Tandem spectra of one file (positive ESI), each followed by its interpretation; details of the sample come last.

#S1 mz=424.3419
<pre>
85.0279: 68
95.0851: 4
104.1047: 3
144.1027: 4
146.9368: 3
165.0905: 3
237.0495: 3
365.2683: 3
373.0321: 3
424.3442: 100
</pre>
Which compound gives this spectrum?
Lipid: CAR 18:2 (C25H45NO4, [M+H]+). tR 5.2 min.
Peaks:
- 424.3442 precursor
- 365.2683 C22H37O4+ loss of C3H9N
- 165.0905 C10H13O2+
- 144.1027 C7H14NO2+
- 95.0851 C7H11+
- 85.0279 C4H5O2+

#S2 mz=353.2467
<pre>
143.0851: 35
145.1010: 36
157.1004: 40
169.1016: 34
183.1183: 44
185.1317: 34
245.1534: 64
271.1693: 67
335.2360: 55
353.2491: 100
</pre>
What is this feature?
Ion formula C24H33O2+; adduct and structure open. tR 3.6 min.
Peaks:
- 353.2491 precursor
- 335.2360 C24H31O+ loss of H2O
- 271.1693 C18H23O2+ loss of C6H10
- 245.1534 C16H21O2+
- 185.1317 C14H17+
- 169.1016 C13H13+
- 157.1004 C12H13+
- 145.1010 C11H13+
- 143.0851 C11H11+

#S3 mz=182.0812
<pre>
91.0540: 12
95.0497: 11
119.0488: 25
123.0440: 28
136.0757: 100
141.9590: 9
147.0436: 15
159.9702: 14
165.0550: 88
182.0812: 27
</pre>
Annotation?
Ion formula C9H12NO3+; adduct and structure open. tR 0.5 min.
Peaks:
- 182.0812 precursor
- 165.0550 C9H9O3+ loss of NH3
- 147.0436 C9H7O2+ loss of H2O + NH3
- 136.0757 C8H10NO+ loss of CH2O2
- 123.0440 C7H7O2+ loss of C2H5NO
- 119.0488 C8H7O+ loss of CH5NO2
- 95.0497 C6H7O+ loss of C3H5NO2
- 91.0540 C7H7+ loss of C2H5NO3

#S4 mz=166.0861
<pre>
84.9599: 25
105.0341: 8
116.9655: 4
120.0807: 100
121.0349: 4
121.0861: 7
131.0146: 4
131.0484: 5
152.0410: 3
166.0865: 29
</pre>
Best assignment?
Ion formula C9H12NO2+; adduct and structure open. tR 0.9 min.
Peaks:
- 166.0865 precursor
- 131.0484 C9H7O+ loss of H2O + NH3
- 120.0807 C8H10N+ loss of CH2O2
- 105.0341 C7H5O+ loss of C2H7NO
Ranked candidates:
- Cinnamic acid, O=C(O)C=Cc1ccccc1 as [M+NH4]+ 0.20
- Phenylalanine, NC(Cc1ccccc1)C(=O)O as [M+H]+ 0.05
- something else 0.75

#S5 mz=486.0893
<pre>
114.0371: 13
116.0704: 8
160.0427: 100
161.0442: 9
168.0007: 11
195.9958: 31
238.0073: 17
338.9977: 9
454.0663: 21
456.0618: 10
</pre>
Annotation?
Likely formula C20H21ClFN3O6S ([M+H]+, ion C20H22ClFN3O6S+). Class: Carboxylic acids and derivatives. tR 3.9 min.
Peaks:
- 168.0007 C8H4ClFN+
- 160.0427 C6H10NO2S+
- 116.0704 C5H10NO2+
- 114.0371 C5H8NS+
Ranked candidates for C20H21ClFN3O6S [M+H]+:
- COC(=O)C(NC(=O)c1c(-c2c(F)cccc2Cl)noc1C)C1NC(C(=O)O)C(C)(C)S1 0.49
- something else 0.51

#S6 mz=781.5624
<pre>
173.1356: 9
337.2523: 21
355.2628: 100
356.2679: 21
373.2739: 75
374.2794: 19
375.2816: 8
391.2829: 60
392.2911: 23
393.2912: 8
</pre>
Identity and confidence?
Ion formula C48H77O8+; adduct and structure open. Class: Steroids and steroid derivatives. tR 4.3 min.
Peaks:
- 392.2911 C24H40O4+•
- 391.2829 C24H39O4+
- 373.2739 C24H37O3+
- 355.2628 C24H35O2+
- 337.2523 C24H33O+

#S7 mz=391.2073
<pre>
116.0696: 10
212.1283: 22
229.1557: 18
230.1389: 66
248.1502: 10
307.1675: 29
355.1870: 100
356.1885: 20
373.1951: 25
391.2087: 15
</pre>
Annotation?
Likely formula C17H30N2O8 ([M+H]+, ion C17H31N2O8+). tR 2.7 min.
Peaks:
- 391.2087 precursor
- 373.1951 C17H29N2O7+ loss of H2O
- 355.1870 C17H27N2O6+ loss of 2 H2O
- 230.1389 C11H20NO4+
- 212.1283 C11H18NO3+
- 116.0696 C5H10NO2+
Ranked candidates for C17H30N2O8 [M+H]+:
- CC(C)CC(NCC(=O)C(O)C(O)C(O)CO)C(=O)N1CCCC1C(=O)O (in silico) 0.17
- CCC(C)C(NCC(=O)C(O)C(O)C(O)CO)C(=O)N1CCCC1C(=O)O (in silico) 0.03
- something else 0.80

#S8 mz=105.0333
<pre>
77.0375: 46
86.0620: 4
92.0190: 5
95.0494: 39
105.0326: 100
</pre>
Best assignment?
Ion formula C7H5O+; adduct and structure open. Possibly formed in the source. tR 3.6 min.
Peaks:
- 105.0326 precursor
- 77.0375 C6H5+ loss of CO

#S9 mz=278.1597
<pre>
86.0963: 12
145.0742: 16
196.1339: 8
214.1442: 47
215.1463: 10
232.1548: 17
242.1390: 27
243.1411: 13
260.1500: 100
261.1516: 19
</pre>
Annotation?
Likely formula C12H23NO6 ([M+H]+, ion C12H24NO6+). tR 1.7 min.
Peaks:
- 260.1500 C12H22NO5+ loss of H2O
- 242.1390 C12H20NO4+ loss of 2 H2O
- 232.1548 C11H22NO4+ loss of CH2O2
- 214.1442 C11H20NO3+ loss of CH2O2 + H2O
- 196.1339 C11H18NO2+ loss of CH6O4
- 86.0963 C5H12N+

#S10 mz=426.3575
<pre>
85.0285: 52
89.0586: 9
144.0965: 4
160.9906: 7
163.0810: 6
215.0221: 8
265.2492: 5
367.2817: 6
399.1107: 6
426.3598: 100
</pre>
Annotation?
Ion formula C25H48NO4+; adduct and structure open. Class: Fatty Acyls. tR 5.6 min.
Peaks:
- 426.3598 precursor
- 85.0285 C4H5O2+

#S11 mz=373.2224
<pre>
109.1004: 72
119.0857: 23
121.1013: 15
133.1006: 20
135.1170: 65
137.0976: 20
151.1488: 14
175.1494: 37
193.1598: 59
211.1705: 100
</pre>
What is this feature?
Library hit: CC1=C(CCC(C)OC2OC(CO)C(O)C(O)C2O)C(C)(C)CC(=O)C1; C19H32O7; [M+H]+. Isomers are not excluded. tR 3.0 min.
Peaks:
- 151.1488 C11H19+
- 135.1170 C10H15+
- 133.1006 C10H13+
- 121.1013 C9H13+
- 119.0857 C9H11+
- 109.1004 C8H13+

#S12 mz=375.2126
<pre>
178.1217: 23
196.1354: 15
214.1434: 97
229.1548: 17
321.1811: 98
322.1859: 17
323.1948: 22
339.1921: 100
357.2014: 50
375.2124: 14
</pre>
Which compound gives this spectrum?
Ion formula C17H31N2O7+; adduct and structure open. Possibly formed in the source. tR 2.7 min.
Peaks:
- 375.2124 precursor
- 357.2014 C17H29N2O6+ loss of H2O
- 339.1921 C17H27N2O5+ loss of 2 H2O
- 321.1811 C17H25N2O4+ loss of 3 H2O
- 229.1548 C11H21N2O3+
- 214.1434 C11H20NO3+
- 178.1217 C11H16NO+

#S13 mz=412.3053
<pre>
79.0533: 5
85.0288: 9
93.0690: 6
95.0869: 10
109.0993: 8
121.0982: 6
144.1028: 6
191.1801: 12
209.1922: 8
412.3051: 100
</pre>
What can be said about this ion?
acylcarnitine; CAR 16:2;O; C23H41NO5; [M+H]+. tR 4.4 min.
Peaks:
- 412.3051 precursor
- 191.1801 C14H23+
- 93.0690 C7H9+
- 85.0288 C4H5O2+
- 79.0533 C6H7+

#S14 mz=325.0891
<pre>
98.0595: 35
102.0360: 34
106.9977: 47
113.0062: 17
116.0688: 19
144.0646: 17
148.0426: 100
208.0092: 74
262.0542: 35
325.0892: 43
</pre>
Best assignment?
Likely formula C11H20N2O5S2 ([M+H]+, ion C11H21N2O5S2+). tR 2.6 min.
Peaks:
- 325.0892 precursor
- 208.0092 C6H10NO3S2+
- 148.0426 C5H10NO2S+
- 144.0646 C6H10NO3+
- 113.0062 C5H5OS+
- 98.0595 C5H8NO+
Ranked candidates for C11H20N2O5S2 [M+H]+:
- CC(C)(SSC(C)(C)C(NC=O)C(=O)O)C(N)C(=O)O (in silico) 0.20
- something else 0.80

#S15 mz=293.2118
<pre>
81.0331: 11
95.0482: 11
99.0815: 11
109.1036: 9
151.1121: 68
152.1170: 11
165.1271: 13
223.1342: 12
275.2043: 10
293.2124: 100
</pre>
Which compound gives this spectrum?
Ion formula C18H29O3+; adduct and structure open. tR 4.9 min.
Peaks:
- 293.2124 precursor
- 165.1271 C11H17O+
- 151.1121 C10H15O+
- 95.0482 C6H7O+
- 81.0331 C5H5O+

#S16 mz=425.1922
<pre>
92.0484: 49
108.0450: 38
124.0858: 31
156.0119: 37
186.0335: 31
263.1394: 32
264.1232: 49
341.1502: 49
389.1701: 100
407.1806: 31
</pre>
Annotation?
Likely formula C20H28N2O8 ([M+H]+, ion C20H29N2O8+). tR 2.7 min.
Peaks:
- 407.1806 C20H27N2O7+ loss of H2O
- 389.1701 C20H25N2O6+ loss of 2 H2O
- 341.1502 C19H21N2O4+ loss of CH8O4
- 264.1232 C14H18NO4+
- 263.1394 C14H19N2O3+
- 108.0450 C6H6NO+
Ranked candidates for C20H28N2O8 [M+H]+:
- O=C(CNC(Cc1ccccc1)C(=O)N1CCCC1C(=O)O)C(O)C(O)C(O)CO (in silico) 0.11
- O=C(O)C1CCCN1C(=O)C(Cc1ccccc1)NCC1(O)OC(CO)C(O)C1O (in silico) 0.04
- something else 0.85

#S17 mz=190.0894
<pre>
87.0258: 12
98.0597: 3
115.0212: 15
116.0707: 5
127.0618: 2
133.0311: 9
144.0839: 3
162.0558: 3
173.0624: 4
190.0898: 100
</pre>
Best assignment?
Likely formula C8H15NO2S ([M+H]+, ion C8H16NO2S+). tR 2.7 min.
Peaks:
- 190.0898 precursor
- 173.0624 C8H13O2S+ loss of NH3
- 144.0839 C7H14NS+ loss of CH2O2
- 133.0311 C5H9O2S+ loss of C3H7N
- 116.0707 C5H10NO2+ loss of C3H6S
- 115.0212 C5H7OS+ loss of C3H9NO
- 98.0597 C5H8NO+ loss of C3H8OS
- 87.0258 C4H7S+

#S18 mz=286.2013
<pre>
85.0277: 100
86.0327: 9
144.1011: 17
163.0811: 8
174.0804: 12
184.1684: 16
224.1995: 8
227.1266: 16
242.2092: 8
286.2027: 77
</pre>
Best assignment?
Level 3: CAR 8:1 | C15H27NO4 | [M+H]+. tR 3.0 min.
Peaks:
- 286.2027 precursor
- 227.1266 C12H19O4+ loss of C3H9N
- 144.1011 C7H14NO2+
- 85.0277 C4H5O2+

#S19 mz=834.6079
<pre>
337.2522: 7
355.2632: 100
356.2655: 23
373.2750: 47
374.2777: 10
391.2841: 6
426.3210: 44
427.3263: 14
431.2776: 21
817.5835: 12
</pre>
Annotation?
Ion formula C48H84NO10+; adduct and structure open. Class: Steroids and steroid derivatives. tR 3.9 min.
Peaks:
- 817.5835 C48H81O10+ loss of NH3
- 431.2776 C26H39O5+
- 426.3210 C24H44NO5+
- 391.2841 C24H39O4+
- 373.2750 C24H37O3+
- 355.2632 C24H35O2+
- 337.2522 C24H33O+

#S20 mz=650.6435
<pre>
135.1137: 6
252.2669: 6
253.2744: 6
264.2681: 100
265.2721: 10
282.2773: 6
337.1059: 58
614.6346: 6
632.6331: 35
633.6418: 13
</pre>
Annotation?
Head-group and chain ions give ceramide: Cer 18:1;O2/24:0, C42H83NO3, [M+H]+. tR 8.5 min.
Peaks:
- 632.6331 C42H82NO2+ loss of H2O
- 264.2681 C18H34N+

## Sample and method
Organism: Homo sapiens
Mass spectrometer: maXis
Study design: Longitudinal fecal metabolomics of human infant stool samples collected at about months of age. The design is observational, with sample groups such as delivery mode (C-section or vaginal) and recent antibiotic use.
Extract: 90% EtOH
Material: stool
Clinical group: vaginal birth
Treatment: antibiotic use within <1 week
Project: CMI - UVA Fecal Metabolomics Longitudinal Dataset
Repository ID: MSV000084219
